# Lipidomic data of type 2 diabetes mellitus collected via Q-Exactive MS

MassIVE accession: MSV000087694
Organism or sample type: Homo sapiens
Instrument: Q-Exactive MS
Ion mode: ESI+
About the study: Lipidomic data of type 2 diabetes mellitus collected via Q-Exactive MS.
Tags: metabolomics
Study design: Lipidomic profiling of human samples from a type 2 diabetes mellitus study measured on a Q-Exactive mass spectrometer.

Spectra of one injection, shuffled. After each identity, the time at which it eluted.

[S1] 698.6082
High (30-100%): [282.2792 [C18H36NO+] / 369.3515 [C27H45+]]
Mid (5-30%): [67.0551 [C5H7+] / 69.0706 [C5H9+] / 81.0705 [C6H9+] / 83.0860 [C6H11+] / 92.0198 / 95.0860 [C7H11+] / 97.1014 [C7H13+] / 105.0706 [C8H9+] / 107.0859 [C8H11+] / 109.1015 [C8H13+] / 119.0858 [C9H11+] / 121.1015 [C9H13+] / 123.1168 [C9H15+] / 135.1167 [C10H15+] / 147.1168 [C11H15+] / 149.1326 [C11H17+] / 161.1323 [C12H17+] / 175.1481 [C13H19+] / 370.3538]
Low (0-5%): [57.0707 [C4H9+] / 59.0613 / 71.0862 / 85.1017 / 93.0703 / 133.1015 / 215.1797 / 287.2725 / 659.5417]
Annotation: Ion formula C45H80NO4+; adduct and structure open. It comes off at 16.61 min.

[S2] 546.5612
High (30-100%): [100.1125 [C6H14N+] / 546.5611 [precursor]]
Mid (5-30%): [57.0707 [C4H9+] / 69.0704 [C5H9+] / 71.0862 [C5H11+] / 83.0861 [C6H11+] / 85.1018 [C6H13+] / 95.0858 [C7H11+] / 116.9684 / 195.0357 / 284.3308]
Low (0-5%): [55.0549 [C4H7+] / 58.0294 [C2H4NO+] / 67.0550 [C5H7+] / 81.0703 [C6H9+] / 92.0189 / 92.0250 / 97.1017 / 109.1017 [C8H13+] / 121.1010 / 282.3156 / 293.2959 / 352.3582 [C23H46NO+] / 366.3742 [C24H48NO+] / 380.3899 [C25H50NO+] / 394.4058 [C26H52NO+] / 408.4197 / 422.4383]
Annotation: Ion C37H72NO+, likely [M+H]+ of C37H71NO; structure open. It comes off at 16.91 min.

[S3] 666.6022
High (30-100%): [57.0707 [C4H9+] / 67.0550 [C5H7+] / 69.0705 [C5H9+] / 71.0862 [C5H11+] / 81.0705 [C6H9+] / 83.0860 [C6H11+] / 95.0860 [C7H11+] / 97.1015 [C7H13+] / 109.1014 [C8H13+] / 339.2894 [C21H39O3+] / 341.3044 / 365.3040 / 367.3203 / 631.5652]
Mid (5-30%): [55.0549 [C4H7+] / 57.0343 [C3H5O+] / 59.0611 / 60.0451 [C2H6NO+] / 79.0548 [C6H7+] / 85.1016 [C6H13+] / 93.0704 [C7H9+] / 107.0858 [C8H11+] / 111.1170 [C8H15+] / 121.1013 [C9H13+] / 123.1171 [C9H15+] / 135.1166 [C10H15+] / 149.1320 [C11H17+] / 264.2655 / 282.2777 / 291.2686 [C20H35O+] / 340.2907 / 631.6630 / 632.5687 / 648.6290]
Low (0-5%): [80.0081 / 111.0807 [C7H11O+]]
Annotation: DG 38:2, C41H76O5, [M+NH4]+; diacylglycerol by its class-specific fragments. It comes off at 16.53 min.

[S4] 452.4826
High (30-100%): [452.4818 [precursor]]
Mid (5-30%): [57.0706 [C4H9+] / 69.0707 [C5H9+] / 71.0861 [C5H11+] / 89.0602 / 282.3154 [C19H40N+]]
Low (0-5%): [50.0388 / 54.9661 / 58.0657 [C3H8N+] / 60.0815 [C3H10N+] / 67.0553 [C5H7+] / 73.0288 / 81.0705 [C6H9+] / 83.0859 [C6H11+] / 85.1018 [C6H13+] / 92.0180 / 92.0242 / 95.0859 [C7H11+] / 99.9126 / 100.1125 [C6H14N+] / 109.1010 [C8H13+] / 111.1165 [C8H15+] / 119.1285 / 145.1226 / 149.0233 / 155.0701 / 163.1330 / 217.0183 / 259.0644 / 296.3307 / 317.1956 / 339.2409 / 407.3394 / 434.4724 [C30H60N+ loss of H2O]]
Annotation: Ion formula C30H62NO+; adduct and structure open. It comes off at 16.77 min.

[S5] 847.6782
High (30-100%): [847.6772 [precursor]]
Mid (5-30%): [67.0550 [C5H7+] / 69.0705 [C5H9+] / 81.0705 [C6H9+] / 83.0862 [C6H11+] / 93.0704 [C7H9+] / 95.0858 [C7H11+] / 100.1124 / 109.1016 [C8H13+] / 121.1015 [C9H13+] / 123.1171 [C9H15+]]
Low (0-5%): [71.0862 [C5H11+] / 73.0289 [C3H5O2+] / 79.0549 [C6H7+] / 85.1019 [C6H13+] / 91.0547 [C7H7+] / 92.0195 / 97.1016 [C7H13+] / 101.1160 / 107.0858 [C8H11+] / 117.0662 / 119.0855 [C9H11+] / 135.1168 [C10H15+] / 147.1165 [C11H15+] / 149.1330 [C11H17+] / 161.1324 [C12H17+] / 184.0737 [C9H12O4+•] / 195.0358 / 545.4571 / 567.4371 / 571.2986 / 601.5020 / 619.4708 [C39H64NaO4+]]
Annotation: Best ion formula, uncertain: C53H92NaO6+. It comes off at 17.61 min.

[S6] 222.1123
High (30-100%): [58.0659 [C3H8N+] / 119.0493 [C8H7O+] / 178.1225 [C11H16NO+ loss of CO2] / 222.1117 [precursor]]
Mid (5-30%): [91.0547 [C7H7+] / 98.9755 / 115.0866 / 116.9681 / 116.9859 / 118.9836 / 135.0440 [C8H7O2+ loss of C4H9NO] / 161.0308 / 163.0388 [C9H7O3+ loss of C3H9N] / 164.9202]
Low (0-5%): [61.0255 / 63.9045 / 118.0410 / 119.0163 / 134.9962 / 135.0336 / 149.0231 [C8H5O3+ loss of C4H11N]]
Annotation: Ion formula C12H16NO3+; adduct and structure open. It comes off at 21.98 min.
